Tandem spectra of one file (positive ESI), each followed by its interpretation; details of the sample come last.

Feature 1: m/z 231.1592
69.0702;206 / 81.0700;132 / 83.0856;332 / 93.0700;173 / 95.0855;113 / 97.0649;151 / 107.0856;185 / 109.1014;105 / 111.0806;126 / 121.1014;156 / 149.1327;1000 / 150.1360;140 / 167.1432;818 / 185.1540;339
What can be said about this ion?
Ion formula C12H23O4+; adduct and structure open. RT = 3.9 min.
Annotated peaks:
- m/z 69.0702 C5H9+
- m/z 81.0700 C6H9+
- m/z 83.0856 C6H11+
- m/z 93.0700 C7H9+
- m/z 95.0855 C7H11+
- m/z 97.0649 C6H9O+
- m/z 107.0856 C8H11+
- m/z 109.1014 C8H13+
- m/z 111.0806 C7H11O+
- m/z 121.1014 C9H13+
- m/z 149.1327 C11H17+ (loss of CH6O4)
- m/z 167.1432 C11H19O+ (loss of CH2O2 + H2O)
- m/z 185.1540 C11H21O2+ (loss of CH2O2)

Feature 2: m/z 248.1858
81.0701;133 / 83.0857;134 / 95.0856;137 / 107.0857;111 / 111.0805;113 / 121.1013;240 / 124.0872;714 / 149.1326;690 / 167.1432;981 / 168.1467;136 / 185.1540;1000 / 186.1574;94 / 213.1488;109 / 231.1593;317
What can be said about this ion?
Likely formula C12H22O4 ([M+NH4]+, ion C12H26NO4+). RT = 3.9 min.
Annotated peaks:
- m/z 81.0701 C6H9+
- m/z 83.0857 C6H11+
- m/z 95.0856 C7H11+
- m/z 107.0857 C8H11+
- m/z 111.0805 C7H11O+
- m/z 121.1013 C9H13+
- m/z 149.1326 C11H17+ (loss of CH9NO4)
- m/z 167.1432 C11H19O+ (loss of CH7NO3)
- m/z 185.1540 C11H21O2+ (loss of CH5NO2)
- m/z 213.1488 C12H21O3+ (loss of H2O + NH3)
- m/z 231.1593 C12H23O4+ (loss of NH3)

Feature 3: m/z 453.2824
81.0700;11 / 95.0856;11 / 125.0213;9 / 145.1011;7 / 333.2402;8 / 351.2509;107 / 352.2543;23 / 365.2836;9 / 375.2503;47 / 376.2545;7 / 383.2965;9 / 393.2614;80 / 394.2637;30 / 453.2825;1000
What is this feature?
Likely formula C23H42O7 ([M+Na]+, ion C23H42NaO7+). RT = 4.0 min.
Annotated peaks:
- m/z 81.0700 C6H9+
- m/z 95.0856 C7H11+
- m/z 125.0213 C4H6NaO3+
- m/z 145.1011 C11H13+
- m/z 333.2402 C19H34NaO3+
- m/z 351.2509 C19H36NaO4+
- m/z 375.2503 C21H36NaO4+ (loss of C2H6O3)
- m/z 393.2614 C21H38NaO5+ (loss of C2H4O2)
- m/z 453.2825 precursor

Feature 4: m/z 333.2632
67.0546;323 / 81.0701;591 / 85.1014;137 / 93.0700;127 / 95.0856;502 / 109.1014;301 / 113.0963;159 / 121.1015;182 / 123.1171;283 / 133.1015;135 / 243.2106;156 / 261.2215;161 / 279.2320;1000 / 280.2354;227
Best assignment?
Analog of FA 18:1;O2; mass difference +18.0106, +H2O. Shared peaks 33, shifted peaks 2. Ion formula C18H37O5+. Probably water added: a hydrated form, or a less dehydrated ion of the same compound; the site is not known. Treat the relationship as a lead only. RT = 4.0 min.
Annotated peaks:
- m/z 67.0546 C5H7+
- m/z 81.0701 C6H9+
- m/z 85.1014 C6H13+
- m/z 93.0700 C7H9+
- m/z 95.0856 C7H11+
- m/z 109.1014 C8H13+
- m/z 113.0963 C7H13O+
- m/z 121.1015 C9H13+
- m/z 123.1171 C9H15+
- m/z 133.1015 C10H13+
- m/z 243.2106 C18H27+ (loss of H10O5)
- m/z 261.2215 C18H29O+ (loss of H8O4)
- m/z 279.2320 C18H31O2+ (loss of 3 H2O)

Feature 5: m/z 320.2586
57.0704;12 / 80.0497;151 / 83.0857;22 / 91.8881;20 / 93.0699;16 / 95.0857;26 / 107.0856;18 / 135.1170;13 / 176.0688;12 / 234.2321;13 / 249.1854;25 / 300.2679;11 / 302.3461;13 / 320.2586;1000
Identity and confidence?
Ion formula C20H34NO2+; adduct and structure open. RT = 4.0 min.
Annotated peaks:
- m/z 57.0704 C4H9+
- m/z 80.0497 C5H6N+
- m/z 83.0857 C6H11+
- m/z 93.0699 C7H9+
- m/z 95.0857 C7H11+
- m/z 107.0856 C8H11+
- m/z 135.1170 C10H15+
- m/z 249.1854 C16H25O2+ (loss of C4H9N)
- m/z 320.2586 precursor

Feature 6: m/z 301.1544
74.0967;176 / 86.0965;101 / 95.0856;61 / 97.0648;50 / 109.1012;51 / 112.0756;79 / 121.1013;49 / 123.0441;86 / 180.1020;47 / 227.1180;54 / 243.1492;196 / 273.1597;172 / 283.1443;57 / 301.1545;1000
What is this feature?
Ion formula C17H21N2O3+; adduct and structure open. RT = 4.1 min.
Annotated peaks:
- m/z 74.0967 C4H12N+
- m/z 86.0965 C5H12N+
- m/z 95.0856 C7H11+
- m/z 97.0648 C6H9O+
- m/z 109.1012 C8H13+
- m/z 112.0756 C6H10NO+
- m/z 121.1013 C9H13+
- m/z 123.0441 C7H7O2+
- m/z 180.1020 C10H14NO2+
- m/z 227.1180 C14H15N2O+ (loss of C3H6O2)
- m/z 243.1492 C15H19N2O+ (loss of C2H2O2)
- m/z 273.1597 C16H21N2O2+ (loss of CO)
- m/z 283.1443 C17H19N2O2+ (loss of H2O)
- m/z 301.1545 precursor

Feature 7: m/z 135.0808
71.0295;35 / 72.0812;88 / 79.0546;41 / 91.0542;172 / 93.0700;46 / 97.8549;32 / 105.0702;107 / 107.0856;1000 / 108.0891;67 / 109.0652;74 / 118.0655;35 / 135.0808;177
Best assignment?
Ion formula C9H11O+; adduct and structure open. RT = 4.2 min.
Annotated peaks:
- m/z 79.0546 C6H7+ (loss of C3H4O)
- m/z 91.0542 C7H7+ (loss of C2H4O)
- m/z 93.0700 C7H9+ (loss of C2H2O)
- m/z 105.0702 C8H9+ (loss of CH2O)
- m/z 107.0856 C8H11+ (loss of CO)
- m/z 109.0652 C7H9O+ (loss of C2H2)
- m/z 135.0808 precursor

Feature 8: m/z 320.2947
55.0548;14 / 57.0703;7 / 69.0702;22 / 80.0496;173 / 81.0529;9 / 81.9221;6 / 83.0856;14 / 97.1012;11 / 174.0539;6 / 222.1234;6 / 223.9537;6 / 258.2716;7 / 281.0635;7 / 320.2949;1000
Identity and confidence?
Likely formula C21H38NO ([M]+, ion C21H38NO+). Likely class: Pyridines and derivatives. RT = 4.2 min.
Annotated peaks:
- m/z 55.0548 C4H7+
- m/z 57.0703 C4H9+
- m/z 69.0702 C5H9+
- m/z 80.0496 C5H6N+
- m/z 83.0856 C6H11+
- m/z 97.1012 C7H13+
- m/z 320.2949 precursor
Possible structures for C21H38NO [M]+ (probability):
- 16-pyridin-1-ium-1-ylhexadecan-1-ol, OCCCCCCCCCCCCCCCC[n+]1ccccc1 (0.16)
- something else (0.84)

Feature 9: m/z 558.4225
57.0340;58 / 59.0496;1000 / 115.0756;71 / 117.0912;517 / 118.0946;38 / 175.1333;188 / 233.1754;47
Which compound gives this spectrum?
PPG (9), CC(O)COC(C)COC(C)COC(C)COC(C)COC(C)COC(C)COC(C)COC(C)CO; C27H56O10, [M+NH4]+. No standard was run. Likely class: Organooxygen compounds. RT = 4.2 min.
Annotated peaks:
- m/z 57.0340 C3H5O+
- m/z 59.0496 C3H7O+
- m/z 115.0756 C6H11O2+
- m/z 117.0912 C6H13O2+
- m/z 175.1333 C9H19O3+
- m/z 233.1754 C12H25O4+
Possible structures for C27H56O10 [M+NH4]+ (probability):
- PPG (9), CC(O)COC(C)COC(C)COC(C)COC(C)COC(C)COC(C)COC(C)COC(C)CO (0.96)
- something else (0.04)

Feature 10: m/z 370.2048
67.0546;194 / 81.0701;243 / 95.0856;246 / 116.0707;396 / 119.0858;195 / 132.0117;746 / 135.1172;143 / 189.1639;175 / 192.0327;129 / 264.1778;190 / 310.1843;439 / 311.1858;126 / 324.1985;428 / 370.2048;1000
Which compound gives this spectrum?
Likely formula C19H31NO4S ([M+H]+, ion C19H32NO4S+). Likely class: Carboxylic acids and derivatives. RT = 4.3 min.
Annotated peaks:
- m/z 67.0546 C5H7+
- m/z 81.0701 C6H9+
- m/z 95.0856 C7H11+
- m/z 116.0707 C5H10NO2+
- m/z 119.0858 C9H11+
- m/z 132.0117 C4H6NO2S+
- m/z 135.1172 C10H15+
- m/z 189.1639 C14H21+
- m/z 192.0327 C6H10NO4S+
- m/z 264.1778 C16H26NS+
- m/z 310.1843 C17H28NO2S+ (loss of C2H4O2)
- m/z 324.1985 C18H30NO2S+ (loss of CH2O2)
- m/z 370.2048 precursor

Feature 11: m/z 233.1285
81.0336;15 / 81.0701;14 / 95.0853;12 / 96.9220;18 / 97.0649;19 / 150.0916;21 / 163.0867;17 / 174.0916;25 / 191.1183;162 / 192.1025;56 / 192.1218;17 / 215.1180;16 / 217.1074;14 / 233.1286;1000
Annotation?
Ion formula C13H17N2O2+; adduct and structure open. RT = 4.4 min.
Annotated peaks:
- m/z 81.0336 C5H5O+
- m/z 81.0701 C6H9+
- m/z 95.0853 C7H11+
- m/z 97.0649 C6H9O+
- m/z 150.0916 C9H12NO+ (loss of C4H5NO)
- m/z 163.0867 C9H11N2O+ (loss of C4H6O)
- m/z 174.0916 C11H12NO+ (loss of C2H5NO)
- m/z 191.1183 C11H15N2O+ (loss of C2H2O)
- m/z 192.1025 C11H14NO2+ (loss of C2H3N)
- m/z 215.1180 C13H15N2O+ (loss of H2O)
- m/z 233.1286 precursor

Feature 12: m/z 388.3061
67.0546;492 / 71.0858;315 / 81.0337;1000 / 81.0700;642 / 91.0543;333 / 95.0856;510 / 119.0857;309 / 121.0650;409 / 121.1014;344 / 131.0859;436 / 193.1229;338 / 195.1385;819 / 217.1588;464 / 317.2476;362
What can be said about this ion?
Likely formula C21H38O5 ([M+NH4]+, ion C21H42NO5+). Likely class: Fatty Acyls. RT = 4.5 min.
Annotated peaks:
- m/z 67.0546 C5H7+
- m/z 71.0858 C5H11+
- m/z 81.0337 C5H5O+
- m/z 81.0700 C6H9+
- m/z 91.0543 C7H7+
- m/z 95.0856 C7H11+
- m/z 119.0857 C9H11+
- m/z 121.0650 C8H9O+
- m/z 121.1014 C9H13+
- m/z 131.0859 C10H11+
- m/z 193.1229 C12H17O2+
- m/z 195.1385 C12H19O2+
- m/z 317.2476 C21H33O2+ (loss of H9NO3)

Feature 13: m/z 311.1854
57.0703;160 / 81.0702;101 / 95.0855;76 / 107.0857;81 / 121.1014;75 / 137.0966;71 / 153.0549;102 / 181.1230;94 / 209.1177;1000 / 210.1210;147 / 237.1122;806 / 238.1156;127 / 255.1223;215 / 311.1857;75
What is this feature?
Ion formula C17H27O5+; adduct and structure open. RT = 4.5 min.
Annotated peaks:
- m/z 57.0703 C4H9+
- m/z 81.0702 C6H9+
- m/z 95.0855 C7H11+
- m/z 107.0857 C8H11+
- m/z 121.1014 C9H13+
- m/z 137.0966 C9H13O+
- m/z 153.0549 C8H9O3+
- m/z 181.1230 C11H17O2+
- m/z 209.1177 C12H17O3+
- m/z 237.1122 C13H17O4+ (loss of C4H10O)
- m/z 255.1223 C13H19O5+ (loss of C4H8)
- m/z 311.1857 precursor

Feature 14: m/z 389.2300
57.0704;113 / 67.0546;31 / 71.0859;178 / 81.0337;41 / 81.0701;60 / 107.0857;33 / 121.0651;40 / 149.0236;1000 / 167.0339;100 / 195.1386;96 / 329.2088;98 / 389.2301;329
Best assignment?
Likely formula C21H34O5 ([M+Na]+, ion C21H34NaO5+). RT = 4.6 min.
Annotated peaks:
- m/z 57.0704 C4H9+
- m/z 71.0859 C5H11+
- m/z 81.0337 C5H5O+
- m/z 81.0701 C6H9+
- m/z 149.0236 C8H5O3+
- m/z 167.0339 C8H7O4+
- m/z 195.1386 C12H19O2+
- m/z 329.2088 C19H30NaO3+ (loss of C2H4O2)
- m/z 389.2301 precursor

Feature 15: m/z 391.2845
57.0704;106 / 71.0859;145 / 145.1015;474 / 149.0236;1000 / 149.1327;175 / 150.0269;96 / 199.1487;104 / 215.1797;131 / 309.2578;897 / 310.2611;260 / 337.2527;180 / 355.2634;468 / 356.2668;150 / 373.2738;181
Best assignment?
Ion formula C24H39O4+; adduct and structure open. Likely class: Steroids and steroid derivatives. RT = 4.7 min.
Annotated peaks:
- m/z 57.0704 C4H9+
- m/z 71.0859 C5H11+
- m/z 145.1015 C11H13+
- m/z 149.0236 C8H5O3+
- m/z 149.1327 C11H17+
- m/z 199.1487 C15H19+
- m/z 215.1797 C16H23+
- m/z 309.2578 C23H33+ (loss of CH6O4)
- m/z 337.2527 C24H33O+ (loss of 3 H2O)
- m/z 355.2634 C24H35O2+ (loss of 2 H2O)
- m/z 373.2738 C24H37O3+ (loss of H2O)

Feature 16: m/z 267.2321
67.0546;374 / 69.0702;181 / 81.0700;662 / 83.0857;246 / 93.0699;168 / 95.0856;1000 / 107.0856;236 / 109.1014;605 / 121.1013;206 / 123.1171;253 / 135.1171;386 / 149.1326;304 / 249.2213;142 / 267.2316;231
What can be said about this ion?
Level 3: related to FA 20:2, with -C3H6 (-42.0470 Da). 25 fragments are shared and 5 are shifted. Formula C17H30O2, [M+H]+. Suggests C3H6 fewer (shorter chain). The scaffold is a hypothesis. RT = 4.8 min.
Annotated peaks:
- m/z 67.0546 C5H7+
- m/z 69.0702 C5H9+
- m/z 81.0700 C6H9+
- m/z 83.0857 C6H11+
- m/z 93.0699 C7H9+
- m/z 95.0856 C7H11+
- m/z 107.0856 C8H11+
- m/z 109.1014 C8H13+
- m/z 121.1013 C9H13+
- m/z 123.1171 C9H15+
- m/z 135.1171 C10H15+
- m/z 149.1326 C11H17+
- m/z 249.2213 C17H29O+ (loss of H2O)
- m/z 267.2316 precursor

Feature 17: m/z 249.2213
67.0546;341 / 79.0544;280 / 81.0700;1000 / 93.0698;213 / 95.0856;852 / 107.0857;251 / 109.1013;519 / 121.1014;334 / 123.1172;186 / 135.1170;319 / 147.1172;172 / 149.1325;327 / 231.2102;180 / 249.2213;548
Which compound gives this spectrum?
Ion formula C17H29O+; adduct and structure open. RT = 4.8 min.
Annotated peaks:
- m/z 67.0546 C5H7+
- m/z 79.0544 C6H7+
- m/z 81.0700 C6H9+
- m/z 93.0698 C7H9+
- m/z 95.0856 C7H11+
- m/z 107.0857 C8H11+
- m/z 109.1013 C8H13+
- m/z 121.1014 C9H13+
- m/z 123.1172 C9H15+
- m/z 135.1170 C10H15+
- m/z 147.1172 C11H15+
- m/z 149.1325 C11H17+
- m/z 231.2102 C17H27+ (loss of H2O)
- m/z 249.2213 precursor

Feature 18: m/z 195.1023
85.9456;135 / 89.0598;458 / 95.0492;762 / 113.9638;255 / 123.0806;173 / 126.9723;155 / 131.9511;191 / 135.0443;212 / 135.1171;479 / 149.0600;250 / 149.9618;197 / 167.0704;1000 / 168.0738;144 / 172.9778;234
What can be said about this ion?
Likely formula C11H14O3 ([M+H]+, ion C11H15O3+). RT = 4.9 min.
Annotated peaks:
- m/z 95.0492 C6H7O+
- m/z 123.0806 C8H11O+ (loss of C3H4O2)
- m/z 135.0443 C8H7O2+ (loss of C3H8O)
- m/z 149.0600 C9H9O2+ (loss of C2H6O)
- m/z 167.0704 C9H11O3+ (loss of C2H4)
Possible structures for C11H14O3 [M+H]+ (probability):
- Ethyl 4-ethoxybenzoate, CCOC(=O)c1ccc(OCC)cc1 (0.46)
- something else (0.54)

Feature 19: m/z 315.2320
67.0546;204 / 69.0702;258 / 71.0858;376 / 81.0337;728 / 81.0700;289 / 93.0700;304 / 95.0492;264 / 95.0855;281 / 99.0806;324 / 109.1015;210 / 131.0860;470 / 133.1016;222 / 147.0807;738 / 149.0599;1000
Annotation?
Ion formula C21H31O2+; adduct and structure open. RT = 5.0 min.
Annotated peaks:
- m/z 67.0546 C5H7+
- m/z 69.0702 C5H9+
- m/z 71.0858 C5H11+
- m/z 81.0337 C5H5O+
- m/z 81.0700 C6H9+
- m/z 93.0700 C7H9+
- m/z 95.0492 C6H7O+
- m/z 95.0855 C7H11+
- m/z 99.0806 C6H11O+
- m/z 109.1015 C8H13+
- m/z 131.0860 C10H11+
- m/z 133.1016 C10H13+
- m/z 147.0807 C10H11O+
- m/z 149.0599 C9H9O2+

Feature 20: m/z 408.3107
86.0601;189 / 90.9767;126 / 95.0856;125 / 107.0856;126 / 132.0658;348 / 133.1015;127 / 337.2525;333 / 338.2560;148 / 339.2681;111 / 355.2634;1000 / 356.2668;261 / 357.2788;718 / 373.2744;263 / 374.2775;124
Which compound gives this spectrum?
Ion formula C24H42NO4+; adduct and structure open. Likely class: Steroids and steroid derivatives. RT = 5.0 min.
Annotated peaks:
- m/z 95.0856 C7H11+
- m/z 107.0856 C8H11+
- m/z 133.1015 C10H13+
- m/z 337.2525 C24H33O+ (loss of H9NO3)
- m/z 355.2634 C24H35O2+ (loss of 2 H2O + NH3)
- m/z 373.2744 C24H37O3+ (loss of H2O + NH3)

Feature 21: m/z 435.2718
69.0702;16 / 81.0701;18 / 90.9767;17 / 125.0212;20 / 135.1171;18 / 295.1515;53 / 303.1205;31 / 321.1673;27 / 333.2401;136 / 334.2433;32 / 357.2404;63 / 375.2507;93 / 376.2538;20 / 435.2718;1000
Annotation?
Likely formula C23H40O6 ([M+Na]+, ion C23H40NaO6+). RT = 5.1 min.
Annotated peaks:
- m/z 69.0702 C5H9+
- m/z 81.0701 C6H9+
- m/z 125.0212 C4H6NaO3+
- m/z 135.1171 C10H15+
- m/z 295.1515 C14H24NaO5+
- m/z 321.1673 C16H26NaO5+
- m/z 333.2401 C19H34NaO3+
- m/z 357.2404 C21H34NaO3+ (loss of C2H6O3)
- m/z 375.2507 C21H36NaO4+ (loss of C2H4O2)
- m/z 435.2718 precursor

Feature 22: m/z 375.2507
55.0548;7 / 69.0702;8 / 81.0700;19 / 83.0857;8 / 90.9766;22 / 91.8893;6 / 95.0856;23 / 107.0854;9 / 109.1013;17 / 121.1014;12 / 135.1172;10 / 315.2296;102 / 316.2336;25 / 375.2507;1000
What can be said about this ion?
Likely formula C21H36O4 ([M+Na]+, ion C21H36NaO4+). RT = 5.2 min.
Annotated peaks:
- m/z 55.0548 C4H7+
- m/z 69.0702 C5H9+
- m/z 81.0700 C6H9+
- m/z 83.0857 C6H11+
- m/z 95.0856 C7H11+
- m/z 107.0854 C8H11+
- m/z 109.1013 C8H13+
- m/z 121.1014 C9H13+
- m/z 135.1172 C10H15+
- m/z 315.2296 C19H32NaO2+ (loss of C2H4O2)
- m/z 375.2507 precursor

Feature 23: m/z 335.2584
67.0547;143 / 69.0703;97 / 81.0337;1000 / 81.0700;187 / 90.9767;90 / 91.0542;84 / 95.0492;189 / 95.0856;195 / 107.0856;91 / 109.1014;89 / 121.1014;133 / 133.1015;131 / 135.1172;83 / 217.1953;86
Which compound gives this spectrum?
Ion formula C21H35O3+; adduct and structure open. RT = 5.2 min.
Annotated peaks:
- m/z 67.0547 C5H7+
- m/z 69.0703 C5H9+
- m/z 81.0337 C5H5O+
- m/z 81.0700 C6H9+
- m/z 91.0542 C7H7+
- m/z 95.0492 C6H7O+
- m/z 95.0856 C7H11+
- m/z 107.0856 C8H11+
- m/z 109.1014 C8H13+
- m/z 121.1014 C9H13+
- m/z 133.1015 C10H13+
- m/z 135.1172 C10H15+
- m/z 217.1953 C16H25+

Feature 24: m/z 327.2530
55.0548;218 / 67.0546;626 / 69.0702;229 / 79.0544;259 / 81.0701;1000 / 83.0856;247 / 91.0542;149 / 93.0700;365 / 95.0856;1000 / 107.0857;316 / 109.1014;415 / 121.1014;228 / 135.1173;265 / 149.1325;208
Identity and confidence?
Likely formula C19H34O4 ([M+H]+, ion C19H35O4+). Likely class: Fatty Acyls. RT = 5.3 min.
Annotated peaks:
- m/z 55.0548 C4H7+
- m/z 67.0546 C5H7+
- m/z 69.0702 C5H9+
- m/z 79.0544 C6H7+
- m/z 81.0701 C6H9+
- m/z 83.0856 C6H11+
- m/z 91.0542 C7H7+
- m/z 93.0700 C7H9+
- m/z 95.0856 C7H11+
- m/z 107.0857 C8H11+
- m/z 109.1014 C8H13+
- m/z 121.1014 C9H13+
- m/z 135.1173 C10H15+
- m/z 149.1325 C11H17+

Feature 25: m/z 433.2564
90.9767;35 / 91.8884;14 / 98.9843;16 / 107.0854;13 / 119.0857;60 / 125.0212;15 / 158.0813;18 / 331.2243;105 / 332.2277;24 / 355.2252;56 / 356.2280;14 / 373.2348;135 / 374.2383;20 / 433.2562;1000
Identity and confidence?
Likely formula C23H38O6 ([M+Na]+, ion C23H38NaO6+). RT = 5.3 min.
Annotated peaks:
- m/z 107.0854 C8H11+
- m/z 119.0857 C9H11+
- m/z 125.0212 C4H6NaO3+
- m/z 331.2243 C19H32NaO3+
- m/z 355.2252 C21H32NaO3+ (loss of C2H6O3)
- m/z 373.2348 C21H34NaO4+ (loss of C2H4O2)
- m/z 433.2562 precursor

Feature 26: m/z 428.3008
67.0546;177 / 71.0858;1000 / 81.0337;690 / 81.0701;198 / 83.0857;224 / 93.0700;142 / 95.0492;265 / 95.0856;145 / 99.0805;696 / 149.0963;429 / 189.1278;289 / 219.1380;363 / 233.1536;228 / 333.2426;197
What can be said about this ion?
Ion formula C23H42NO6+; adduct and structure open. RT = 5.3 min.
Annotated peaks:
- m/z 67.0546 C5H7+
- m/z 71.0858 C5H11+
- m/z 81.0337 C5H5O+
- m/z 81.0701 C6H9+
- m/z 83.0857 C6H11+
- m/z 93.0700 C7H9+
- m/z 95.0492 C6H7O+
- m/z 95.0856 C7H11+
- m/z 99.0805 C6H11O+
- m/z 149.0963 C10H13O+
- m/z 189.1278 C13H17O+
- m/z 219.1380 C14H19O2+
- m/z 233.1536 C15H21O2+
- m/z 333.2426 C21H33O3+ (loss of C2H9NO3)

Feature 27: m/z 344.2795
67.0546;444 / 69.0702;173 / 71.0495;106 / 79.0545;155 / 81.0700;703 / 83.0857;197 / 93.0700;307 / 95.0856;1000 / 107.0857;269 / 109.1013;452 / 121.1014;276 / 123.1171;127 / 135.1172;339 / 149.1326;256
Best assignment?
Likely formula C19H34O4 ([M+NH4]+, ion C19H38NO4+). RT = 5.3 min.
Annotated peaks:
- m/z 67.0546 C5H7+
- m/z 69.0702 C5H9+
- m/z 71.0495 C4H7O+
- m/z 79.0545 C6H7+
- m/z 81.0700 C6H9+
- m/z 83.0857 C6H11+
- m/z 93.0700 C7H9+
- m/z 95.0856 C7H11+
- m/z 107.0857 C8H11+
- m/z 109.1013 C8H13+
- m/z 121.1014 C9H13+
- m/z 123.1171 C9H15+
- m/z 135.1172 C10H15+
- m/z 149.1326 C11H17+

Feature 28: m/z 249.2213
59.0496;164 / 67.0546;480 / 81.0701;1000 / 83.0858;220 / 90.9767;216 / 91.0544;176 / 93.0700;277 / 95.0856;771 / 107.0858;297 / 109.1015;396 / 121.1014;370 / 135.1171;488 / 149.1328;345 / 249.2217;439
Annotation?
Ion formula C17H29O+; adduct and structure open. RT = 5.3 min.
Annotated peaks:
- m/z 59.0496 C3H7O+
- m/z 67.0546 C5H7+
- m/z 81.0701 C6H9+
- m/z 83.0858 C6H11+
- m/z 91.0544 C7H7+
- m/z 93.0700 C7H9+
- m/z 95.0856 C7H11+
- m/z 107.0858 C8H11+
- m/z 109.1015 C8H13+
- m/z 121.1014 C9H13+
- m/z 135.1171 C10H15+
- m/z 149.1328 C11H17+
- m/z 249.2217 precursor

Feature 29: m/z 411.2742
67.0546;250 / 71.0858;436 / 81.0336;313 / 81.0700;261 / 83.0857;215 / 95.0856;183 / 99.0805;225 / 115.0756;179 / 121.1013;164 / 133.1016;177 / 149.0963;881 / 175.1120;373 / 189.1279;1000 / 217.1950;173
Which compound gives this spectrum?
Ion formula C23H39O6+; adduct and structure open. This ion alone may not settle the call. RT = 5.3 min.
Annotated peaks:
- m/z 67.0546 C5H7+
- m/z 71.0858 C5H11+
- m/z 81.0336 C5H5O+
- m/z 81.0700 C6H9+
- m/z 83.0857 C6H11+
- m/z 95.0856 C7H11+
- m/z 99.0805 C6H11O+
- m/z 115.0756 C6H11O2+
- m/z 121.1013 C9H13+
- m/z 133.1016 C10H13+
- m/z 149.0963 C10H13O+
- m/z 175.1120 C12H15O+
- m/z 189.1279 C13H17O+
- m/z 217.1950 C16H25+

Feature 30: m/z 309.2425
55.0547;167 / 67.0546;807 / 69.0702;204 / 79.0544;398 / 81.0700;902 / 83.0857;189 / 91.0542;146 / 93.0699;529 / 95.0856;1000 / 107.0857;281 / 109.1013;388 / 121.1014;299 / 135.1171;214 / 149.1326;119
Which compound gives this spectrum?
Ion formula C19H33O3+; adduct and structure open. RT = 5.4 min.
Annotated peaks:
- m/z 55.0547 C4H7+
- m/z 67.0546 C5H7+
- m/z 69.0702 C5H9+
- m/z 79.0544 C6H7+
- m/z 81.0700 C6H9+
- m/z 83.0857 C6H11+
- m/z 91.0542 C7H7+
- m/z 93.0699 C7H9+
- m/z 95.0856 C7H11+
- m/z 107.0857 C8H11+
- m/z 109.1013 C8H13+
- m/z 121.1014 C9H13+
- m/z 135.1171 C10H15+
- m/z 149.1326 C11H17+
